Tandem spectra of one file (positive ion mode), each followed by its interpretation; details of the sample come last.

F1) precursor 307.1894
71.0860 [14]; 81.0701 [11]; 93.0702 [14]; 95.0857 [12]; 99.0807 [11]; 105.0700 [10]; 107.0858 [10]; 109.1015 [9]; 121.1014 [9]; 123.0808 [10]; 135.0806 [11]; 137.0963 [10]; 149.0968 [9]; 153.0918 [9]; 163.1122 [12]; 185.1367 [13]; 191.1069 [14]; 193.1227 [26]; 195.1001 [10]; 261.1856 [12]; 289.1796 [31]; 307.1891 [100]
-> The ion is C18H27O4+. Estimated probability 0.97. It comes off at 283 s.
Fragment ions: 307.1891 C18H27O4+ (precursor) | 289.1796 C18H25O3+ | 261.1856 C17H25O2+ | 193.1227 C12H17O2+ | 191.1069 C12H15O2+ | 163.1122 C11H15O+ | 153.0918 C9H13O2+ | 149.0968 C10H13O+ | 137.0963 C9H13O+ | 135.0806 C9H11O+ | 123.0808 C8H11O+ | 109.1015 C8H13+ | 107.0858 C8H11+ | 105.0700 C8H9+ | 99.0807 C6H11O+ | 95.0857 C7H11+ | 93.0702 C7H9+ | 81.0701 C6H9+ | 71.0860 C5H11+

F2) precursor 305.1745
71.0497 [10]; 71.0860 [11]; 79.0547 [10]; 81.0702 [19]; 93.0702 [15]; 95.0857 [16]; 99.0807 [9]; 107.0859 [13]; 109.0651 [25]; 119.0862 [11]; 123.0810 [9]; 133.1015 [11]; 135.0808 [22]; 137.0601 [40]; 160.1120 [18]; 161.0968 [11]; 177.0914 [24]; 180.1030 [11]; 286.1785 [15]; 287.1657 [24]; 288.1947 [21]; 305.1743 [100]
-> Best ion formula, uncertain: C18H25O4+. Estimated probability 0.81. It comes off at 288 s.
Fragment ions: 305.1743 C18H25O4+ (precursor) | 287.1657 C18H23O3+ | 177.0914 C11H13O2+ | 161.0968 C11H13O+ | 137.0601 C8H9O2+ | 135.0808 C9H11O+ | 123.0810 C8H11O+ | 119.0862 C9H11+ | 109.0651 C7H9O+ | 107.0859 C8H11+ | 99.0807 C6H11O+ | 95.0857 C7H11+ | 93.0702 C7H9+ | 81.0702 C6H9+ | 79.0547 C6H7+ | 71.0860 C5H11+ | 71.0497 C4H7O+

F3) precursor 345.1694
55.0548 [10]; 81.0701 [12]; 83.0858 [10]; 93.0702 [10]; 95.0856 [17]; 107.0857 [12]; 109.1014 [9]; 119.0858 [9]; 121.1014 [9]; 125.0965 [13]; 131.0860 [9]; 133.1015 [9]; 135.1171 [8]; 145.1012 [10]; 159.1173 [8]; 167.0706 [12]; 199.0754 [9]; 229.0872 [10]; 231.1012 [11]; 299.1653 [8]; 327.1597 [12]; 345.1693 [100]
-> The ion is C20H25O5+. Estimated probability 1.00. It comes off at 285 s.
Fragment ions: 345.1693 C20H25O5+ (precursor) | 327.1597 C20H23O4+ | 299.1653 C19H23O3+ | 231.1012 C14H15O3+ | 229.0872 C14H13O3+ | 199.0754 C13H11O2+ | 167.0706 C9H11O3+ | 159.1173 C12H15+ | 145.1012 C11H13+ | 135.1171 C10H15+ | 131.0860 C10H11+ | 119.0858 C9H11+ | 109.1014 C8H13+ | 107.0857 C8H11+ | 95.0856 C7H11+ | 93.0702 C7H9+ | 83.0858 C6H11+ | 81.0701 C6H9+ | 55.0548 C4H7+

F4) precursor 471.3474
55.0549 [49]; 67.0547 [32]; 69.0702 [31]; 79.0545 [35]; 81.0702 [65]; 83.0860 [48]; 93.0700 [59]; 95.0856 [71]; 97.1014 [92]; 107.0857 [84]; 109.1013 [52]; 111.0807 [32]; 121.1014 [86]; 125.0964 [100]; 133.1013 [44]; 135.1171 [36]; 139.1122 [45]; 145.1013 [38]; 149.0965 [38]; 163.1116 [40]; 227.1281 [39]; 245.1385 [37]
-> C30H47O4+; most likely C30H46O4 as [M+H]+. No structure assigned. Estimated probability 0.90. It comes off at 288 s.
Fragment ions: 227.1281 C12H19O4+ | 163.1116 C11H15O+ | 149.0965 C10H13O+ | 145.1013 C11H13+ | 139.1122 C9H15O+ | 135.1171 C10H15+ | 111.0807 C7H11O+ | 109.1013 C8H13+ | 107.0857 C8H11+ | 97.1014 C7H13+ | 95.0856 C7H11+ | 93.0700 C7H9+ | 83.0860 C6H11+ | 81.0702 C6H9+ | 79.0545 C6H7+ | 69.0702 C5H9+ | 67.0547 C5H7+ | 55.0549 C4H7+

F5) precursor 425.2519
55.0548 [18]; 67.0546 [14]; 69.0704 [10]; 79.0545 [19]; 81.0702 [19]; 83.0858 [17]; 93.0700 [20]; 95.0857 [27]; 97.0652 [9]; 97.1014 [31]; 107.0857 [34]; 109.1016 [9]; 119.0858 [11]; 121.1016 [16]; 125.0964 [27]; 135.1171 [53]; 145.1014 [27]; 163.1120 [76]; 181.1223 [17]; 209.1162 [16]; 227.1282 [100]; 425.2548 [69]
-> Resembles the [M+H-H2O]+ spectrum of 2-[5-[2-[2-[5-(2-oxopropyl)oxolan-2-yl]propanoyloxy]butyl]oxolan-2-yl]propanoic acid (CCC(CC1CCC(C(C)C(=O)O)O1)OC(=O)C(C)C1CCC(CC(C)=O)O1, m/z 381.2272); the precursor differs by +C2H4O. Ion formula C23H37O7+. The formula is firmer than the structure. It comes off at 288 s.
Fragment ions: 425.2548 C23H37O7+ (precursor) | 227.1282 C12H19O4+ | 181.1223 C11H17O2+ | 163.1120 C11H15O+ | 145.1014 C11H13+ | 135.1171 C10H15+ | 119.0858 C9H11+ | 109.1016 C8H13+ | 107.0857 C8H11+ | 97.1014 C7H13+ | 97.0652 C6H9O+ | 95.0857 C7H11+ | 93.0700 C7H9+ | 81.0702 C6H9+ | 79.0545 C6H7+ | 69.0704 C5H9+ | 67.0546 C5H7+ | 55.0548 C4H7+

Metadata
Sample origin: Homo sapiens
Mass spectrometer: Q Exactive
Study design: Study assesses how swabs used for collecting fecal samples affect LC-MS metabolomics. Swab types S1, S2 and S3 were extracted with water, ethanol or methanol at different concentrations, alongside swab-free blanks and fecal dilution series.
This injection: swab type: S3; material: feces; extract: 90% methanol; method: C18 RP-UHPLC Q Exactive positive
Project: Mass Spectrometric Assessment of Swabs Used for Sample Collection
Keywords: Swab, metabolomics, GNPS, feces
